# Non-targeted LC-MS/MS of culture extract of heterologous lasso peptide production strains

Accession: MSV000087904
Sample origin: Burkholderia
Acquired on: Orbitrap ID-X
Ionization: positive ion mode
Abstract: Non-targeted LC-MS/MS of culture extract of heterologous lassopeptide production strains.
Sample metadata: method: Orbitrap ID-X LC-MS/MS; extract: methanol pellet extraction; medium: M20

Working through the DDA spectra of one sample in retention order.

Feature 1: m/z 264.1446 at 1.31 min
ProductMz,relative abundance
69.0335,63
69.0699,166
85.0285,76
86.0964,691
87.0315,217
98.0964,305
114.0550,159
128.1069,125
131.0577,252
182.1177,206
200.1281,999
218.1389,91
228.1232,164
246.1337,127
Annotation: Level 3: related to the [M+H]+ ion of a known compound, CC(C)(C)C(N)C(=O)OCC(=O)C(O)C(O)C(O)CO, with -CH2O (-30.0106 Da). That gives C11H21NO6 ([M+H]+). The formula is firmer than the structure.
Peaks:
- 69.0699 C5H9+
- 85.0285 C4H5O2+
- 86.0964 C5H12N+
- 98.0964 C6H12N+
- 128.1069 C7H14NO+
- 182.1177 C10H16NO2+
- 200.1281 C10H18NO3+
- 218.1389 C10H20NO4+
- 228.1232 C11H18NO4+
- 246.1337 C11H20NO5+

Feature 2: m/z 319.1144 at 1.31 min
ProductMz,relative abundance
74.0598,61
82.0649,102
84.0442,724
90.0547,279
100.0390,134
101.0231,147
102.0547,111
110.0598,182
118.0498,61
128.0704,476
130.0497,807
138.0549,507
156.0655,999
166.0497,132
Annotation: Ion C12H19N2O8+, likely [M+H]+ of C12H18N2O8; structure open. Likely class: Carboxylic acids and derivatives.
Peaks:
- 74.0598 C3H8NO+
- 82.0649 C5H8N+
- 84.0442 C4H6NO+
- 90.0547 C3H8NO2+
- 100.0390 C4H6NO2+
- 101.0231 C4H5O3+
- 102.0547 C4H8NO2+
- 110.0598 C6H8NO+
- 118.0498 C4H8NO3+
- 128.0704 C6H10NO2+
- 130.0497 C5H8NO3+
- 138.0549 C7H8NO2+
- 156.0655 C7H10NO3+
- 166.0497 C8H8NO3+
Chance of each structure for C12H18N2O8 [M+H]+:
- CC(NC(=O)CCC(NC(=O)CCC(=O)O)C(=O)O)C(=O)O (in silico), p=0.20
- other, p=0.80

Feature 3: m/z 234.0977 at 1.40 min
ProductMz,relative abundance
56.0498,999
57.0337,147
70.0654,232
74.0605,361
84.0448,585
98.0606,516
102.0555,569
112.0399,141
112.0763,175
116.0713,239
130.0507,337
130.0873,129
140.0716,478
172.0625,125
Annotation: Ion formula C9H16NO6+; adduct and structure open.
Peaks:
- 56.0498 C3H6N+
- 57.0337 C3H5O+
- 70.0654 C4H8N+
- 74.0605 C3H8NO+
- 84.0448 C4H6NO+
- 98.0606 C5H8NO+
- 102.0555 C4H8NO2+
- 112.0399 C5H6NO2+
- 112.0763 C6H10NO+
- 116.0713 C5H10NO2+
- 130.0507 C5H8NO3+

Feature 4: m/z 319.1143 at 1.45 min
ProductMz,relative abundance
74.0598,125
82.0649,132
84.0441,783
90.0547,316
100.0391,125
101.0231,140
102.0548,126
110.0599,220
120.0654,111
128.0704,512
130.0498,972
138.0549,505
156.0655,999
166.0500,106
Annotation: Ion C12H19N2O8+, likely [M+H]+ of C12H18N2O8; structure open. Likely class: Carboxylic acids and derivatives.
Peaks:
- 74.0598 C3H8NO+
- 82.0649 C5H8N+
- 84.0441 C4H6NO+
- 90.0547 C3H8NO2+
- 100.0391 C4H6NO2+
- 101.0231 C4H5O3+
- 102.0548 C4H8NO2+
- 110.0599 C6H8NO+
- 120.0654 C4H10NO3+
- 128.0704 C6H10NO2+
- 130.0498 C5H8NO3+
- 138.0549 C7H8NO2+
- 156.0655 C7H10NO3+
- 166.0500 C8H8NO3+
Chance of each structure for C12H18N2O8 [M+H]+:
- CC(NC(=O)CCC(NC(=O)CCC(=O)O)C(=O)O)C(=O)O (in silico), p=0.20
- other, p=0.80

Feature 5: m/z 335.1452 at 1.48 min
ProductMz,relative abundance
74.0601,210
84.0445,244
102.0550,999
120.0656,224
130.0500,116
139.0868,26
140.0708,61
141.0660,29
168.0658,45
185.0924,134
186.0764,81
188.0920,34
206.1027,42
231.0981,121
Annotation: Ion C13H23N2O8+, likely [M+H]+ of C13H22N2O8; structure open. Likely class: Carboxylic acids and derivatives.
Peaks:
- 74.0601 C3H8NO+
- 84.0445 C4H6NO+
- 102.0550 C4H8NO2+
- 120.0656 C4H10NO3+
- 130.0500 C5H8NO3+
- 140.0708 C7H10NO2+
- 168.0658 C8H10NO3+
- 185.0924 C8H13N2O3+
- 186.0764 C8H12NO4+
- 206.1027 C8H16NO5+
- 231.0981 C9H15N2O5+

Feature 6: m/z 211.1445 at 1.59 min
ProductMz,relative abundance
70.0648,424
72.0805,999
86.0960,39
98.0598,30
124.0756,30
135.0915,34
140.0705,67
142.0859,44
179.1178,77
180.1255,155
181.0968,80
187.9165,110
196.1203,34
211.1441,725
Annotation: Ion C11H19N2O2+, likely [M+H]+ of C11H18N2O2; structure open.
Peaks:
- 70.0648 C4H8N+
- 72.0805 C4H10N+
- 140.0705 C7H10NO2+
- 142.0859 C7H12NO2+
- 179.1178 C10H15N2O+
- 180.1255 C10H16N2O+•
- 181.0968 C9H13N2O2+
- 211.1441 precursor

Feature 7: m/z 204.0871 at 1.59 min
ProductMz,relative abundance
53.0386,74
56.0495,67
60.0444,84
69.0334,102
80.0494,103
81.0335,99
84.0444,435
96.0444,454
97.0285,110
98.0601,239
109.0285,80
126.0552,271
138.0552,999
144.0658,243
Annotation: Ion formula C8H14NO5+; adduct and structure open.
Peaks:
- 53.0386 C4H5+
- 56.0495 C3H6N+
- 60.0444 C2H6NO+
- 69.0334 C4H5O+
- 80.0494 C5H6N+
- 81.0335 C5H5O+
- 84.0444 C4H6NO+
- 96.0444 C5H6NO+
- 97.0285 C5H5O2+
- 98.0601 C5H8NO+
- 109.0285 C6H5O2+
- 126.0552 C6H8NO2+
- 138.0552 C7H8NO2+
- 144.0658 C6H10NO3+

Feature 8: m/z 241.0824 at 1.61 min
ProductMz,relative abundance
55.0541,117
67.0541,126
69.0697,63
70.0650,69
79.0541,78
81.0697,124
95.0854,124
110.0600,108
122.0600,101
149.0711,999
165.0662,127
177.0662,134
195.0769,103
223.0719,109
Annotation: Ion formula C10H13N2O5+; adduct and structure open.
Peaks:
- 55.0541 C4H7+
- 67.0541 C5H7+
- 69.0697 C5H9+
- 70.0650 C4H8N+
- 79.0541 C6H7+
- 81.0697 C6H9+
- 95.0854 C7H11+
- 110.0600 C6H8NO+
- 122.0600 C7H8NO+
- 149.0711 C8H9N2O+
- 165.0662 C8H9N2O2+
- 177.0662 C9H9N2O2+
- 195.0769 C9H11N2O3+
- 223.0719 C10H11N2O4+

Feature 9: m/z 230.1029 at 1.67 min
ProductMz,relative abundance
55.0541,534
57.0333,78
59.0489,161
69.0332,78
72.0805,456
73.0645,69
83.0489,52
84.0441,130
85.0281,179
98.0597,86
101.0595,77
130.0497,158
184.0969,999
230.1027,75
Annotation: Ion C10H16NO5+, likely [M+H]+ of C10H15NO5; structure open.
Peaks:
- 55.0541 C4H7+
- 57.0333 C3H5O+
- 59.0489 C3H7O+
- 69.0332 C4H5O+
- 72.0805 C4H10N+
- 73.0645 C4H9O+
- 83.0489 C5H7O+
- 84.0441 C4H6NO+
- 85.0281 C4H5O2+
- 98.0597 C5H8NO+
- 101.0595 C5H9O2+
- 130.0497 C5H8NO3+
- 184.0969 C9H14NO3+
- 230.1027 precursor
Chance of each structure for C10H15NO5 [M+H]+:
- CC(C)C(C(=O)O)N1C(=O)CCC1C(=O)O (in silico), p=0.16
- CC(C)C(C(=O)O)N1CC(C(=O)O)CC1=O, p=0.05
- other, p=0.79

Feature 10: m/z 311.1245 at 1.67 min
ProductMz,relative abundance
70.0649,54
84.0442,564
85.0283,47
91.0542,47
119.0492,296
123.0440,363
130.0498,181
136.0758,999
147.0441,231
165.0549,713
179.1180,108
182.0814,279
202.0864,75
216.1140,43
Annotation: Putatively Glutamyltyrosine (C14H18N2O6, [M+H]+): NC(CCC(=O)NC(Cc1ccc(O)cc1)C(=O)O)C(=O)O.
Peaks:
- 84.0442 C4H6NO+
- 91.0542 C7H7+ benzyl/tropylium
- 119.0492 C8H7O+
- 123.0440 C7H7O2+
- 130.0498 C5H8NO3+ (*C(=O)CCC(N)C(=O)O)
- 136.0758 C8H10NO+ tyrosine immonium
- 147.0441 C9H7O2+
- 165.0549 C9H9O3+ (*C(Cc1ccc(O)cc1)C(=O)O)
- 182.0814 C9H12NO3+ (*NC(Cc1ccc(O)cc1)C(=O)O)
- 202.0864 C12H12NO2+

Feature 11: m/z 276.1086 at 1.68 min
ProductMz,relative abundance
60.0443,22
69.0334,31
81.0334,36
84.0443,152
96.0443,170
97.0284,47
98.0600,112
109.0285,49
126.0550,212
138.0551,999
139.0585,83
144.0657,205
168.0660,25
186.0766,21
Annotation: Ion formula C11H18NO7+; adduct and structure open. Likely class: Organooxygen compounds.
Peaks:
- 84.0443 C4H6NO+
- 96.0443 C5H6NO+
- 97.0284 C5H5O2+
- 98.0600 C5H8NO+
- 109.0285 C6H5O2+
- 126.0550 C6H8NO2+
- 138.0551 C7H8NO2+
- 144.0657 C6H10NO3+

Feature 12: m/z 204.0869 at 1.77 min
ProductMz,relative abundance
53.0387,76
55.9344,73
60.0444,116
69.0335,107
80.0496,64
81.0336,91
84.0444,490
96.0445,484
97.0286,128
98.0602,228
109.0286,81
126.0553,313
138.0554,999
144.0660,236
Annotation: Ion formula C8H14NO5+; adduct and structure open.
Peaks:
- 53.0387 C4H5+
- 60.0444 C2H6NO+
- 69.0335 C4H5O+
- 80.0496 C5H6N+
- 81.0336 C5H5O+
- 84.0444 C4H6NO+
- 96.0445 C5H6NO+
- 97.0286 C5H5O2+
- 98.0602 C5H8NO+
- 109.0286 C6H5O2+
- 126.0553 C6H8NO2+
- 138.0554 C7H8NO2+
- 144.0660 C6H10NO3+

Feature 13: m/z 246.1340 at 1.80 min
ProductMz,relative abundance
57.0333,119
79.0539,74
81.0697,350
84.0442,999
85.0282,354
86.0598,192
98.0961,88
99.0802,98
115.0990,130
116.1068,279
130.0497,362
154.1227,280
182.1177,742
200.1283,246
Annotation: Ion C11H20NO5+, likely [M+H]+ of C11H19NO5; structure open. Likely class: Carboxylic acids and derivatives.
Peaks:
- 57.0333 C3H5O+
- 79.0539 C6H7+
- 81.0697 C6H9+
- 84.0442 C4H6NO+
- 85.0282 C4H5O2+
- 86.0598 C4H8NO+
- 98.0961 C6H12N+
- 99.0802 C6H11O+
- 116.1068 C6H14NO+
- 130.0497 C5H8NO3+
- 154.1227 C9H16NO+
- 182.1177 C10H16NO2+
- 200.1283 C10H18NO3+

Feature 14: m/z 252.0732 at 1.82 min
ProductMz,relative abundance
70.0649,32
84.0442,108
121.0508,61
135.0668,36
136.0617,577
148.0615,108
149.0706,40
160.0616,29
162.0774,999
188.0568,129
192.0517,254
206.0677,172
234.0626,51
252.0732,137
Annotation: Ion formula C9H10N5O4+; adduct and structure open.
Peaks:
- 84.0442 C4H6NO+
- 121.0508 C5H5N4+
- 136.0617 C5H6N5+
- 148.0615 C6H6N5+
- 149.0706 C8H9N2O+
- 162.0774 C7H8N5+
- 188.0568 C8H6N5O+
- 192.0517 C7H6N5O2+
- 206.0677 C8H8N5O2+
- 234.0626 C9H8N5O3+
- 252.0732 precursor

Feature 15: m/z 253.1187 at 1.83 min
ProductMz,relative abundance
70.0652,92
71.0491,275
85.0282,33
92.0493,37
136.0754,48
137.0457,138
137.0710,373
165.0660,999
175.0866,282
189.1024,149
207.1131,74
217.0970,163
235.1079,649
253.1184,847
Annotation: Ion C12H17N2O4+, likely [M+H]+ of C12H16N2O4; structure open.
Peaks:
- 70.0652 C4H8N+
- 71.0491 C4H7O+
- 136.0754 C8H10NO+
- 137.0710 C7H9N2O+
- 165.0660 C8H9N2O2+
- 175.0866 C10H11N2O+
- 189.1024 C11H13N2O+
- 207.1131 C11H15N2O2+
- 217.0970 C12H13N2O2+
- 235.1079 C12H15N2O3+
- 253.1184 precursor

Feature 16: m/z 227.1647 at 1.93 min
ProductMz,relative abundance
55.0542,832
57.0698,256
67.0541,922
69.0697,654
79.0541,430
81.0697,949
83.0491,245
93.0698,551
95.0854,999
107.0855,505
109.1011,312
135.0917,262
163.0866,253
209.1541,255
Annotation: Precursor ion composition C13H23O3+; no structure assigned.
Peaks:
- 55.0542 C4H7+
- 57.0698 C4H9+
- 67.0541 C5H7+
- 69.0697 C5H9+
- 79.0541 C6H7+
- 81.0697 C6H9+
- 83.0491 C5H7O+
- 93.0698 C7H9+
- 95.0854 C7H11+
- 107.0855 C8H11+
- 109.1011 C8H13+
- 209.1541 C13H21O2+

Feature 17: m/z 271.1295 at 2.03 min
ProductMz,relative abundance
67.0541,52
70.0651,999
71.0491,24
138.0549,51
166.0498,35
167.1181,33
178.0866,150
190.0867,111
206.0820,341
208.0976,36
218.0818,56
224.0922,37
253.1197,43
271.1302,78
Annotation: Ion C12H19N2O5+, likely [M+H]+ of C12H18N2O5; structure open.
Peaks:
- 67.0541 C5H7+
- 70.0651 C4H8N+
- 138.0549 C7H8NO2+
- 178.0866 C10H12NO2+
- 190.0867 C11H12NO2+
- 206.0820 C11H12NO3+
- 218.0818 C12H12NO3+
- 271.1302 precursor

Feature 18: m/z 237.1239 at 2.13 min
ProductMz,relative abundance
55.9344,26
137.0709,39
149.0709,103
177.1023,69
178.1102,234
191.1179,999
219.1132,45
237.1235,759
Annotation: Ion C12H17N2O3+, likely [M+H]+ of C12H16N2O3; structure open.
Peaks:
- 149.0709 C8H9N2O+
- 177.1023 C10H13N2O+
- 178.1102 C10H14N2O+•
- 191.1179 C11H15N2O+
- 219.1132 C12H15N2O2+
- 237.1235 precursor

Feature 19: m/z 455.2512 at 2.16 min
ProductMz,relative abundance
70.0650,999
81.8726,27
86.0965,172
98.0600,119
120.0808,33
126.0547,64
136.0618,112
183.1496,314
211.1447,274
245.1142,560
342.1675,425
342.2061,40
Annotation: Ion C21H35N4O7+, likely [M+H]+ of C21H34N4O7; structure open.
Peaks:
- 70.0650 C4H8N+
- 86.0965 C5H12N+
- 98.0600 C5H8NO+
- 126.0547 C6H8NO2+
- 183.1496 C10H19N2O+
- 211.1447 C11H19N2O2+
- 245.1142 C10H17N2O5+
Chance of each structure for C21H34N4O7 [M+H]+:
- CC(C)CC(N)C(=O)N1CCCC1C(=O)N1CCCC1C(=O)NC(CCC(=O)O)C(=O)O (in silico), p=0.09
- CCC(C)C(N)C(=O)N1CCCC1C(=O)N1CCCC1C(=O)NC(CCC(=O)O)C(=O)O (in silico), p=0.09
- other, p=0.82

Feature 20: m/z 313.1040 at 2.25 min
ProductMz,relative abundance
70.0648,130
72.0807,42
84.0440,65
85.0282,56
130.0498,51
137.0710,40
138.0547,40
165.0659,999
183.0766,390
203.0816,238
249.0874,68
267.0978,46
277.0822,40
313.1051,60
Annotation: Ion formula C13H17N2O7+; adduct and structure open. Likely class: Carboxylic acids and derivatives.
Peaks:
- 70.0648 C4H8N+
- 72.0807 C4H10N+
- 84.0440 C4H6NO+
- 85.0282 C4H5O2+
- 130.0498 C5H8NO3+
- 137.0710 C7H9N2O+
- 165.0659 C8H9N2O2+
- 183.0766 C8H11N2O3+
- 203.0816 C11H11N2O2+
- 249.0874 C12H13N2O4+
- 267.0978 C12H15N2O5+
- 277.0822 C13H13N2O5+
- 313.1051 precursor
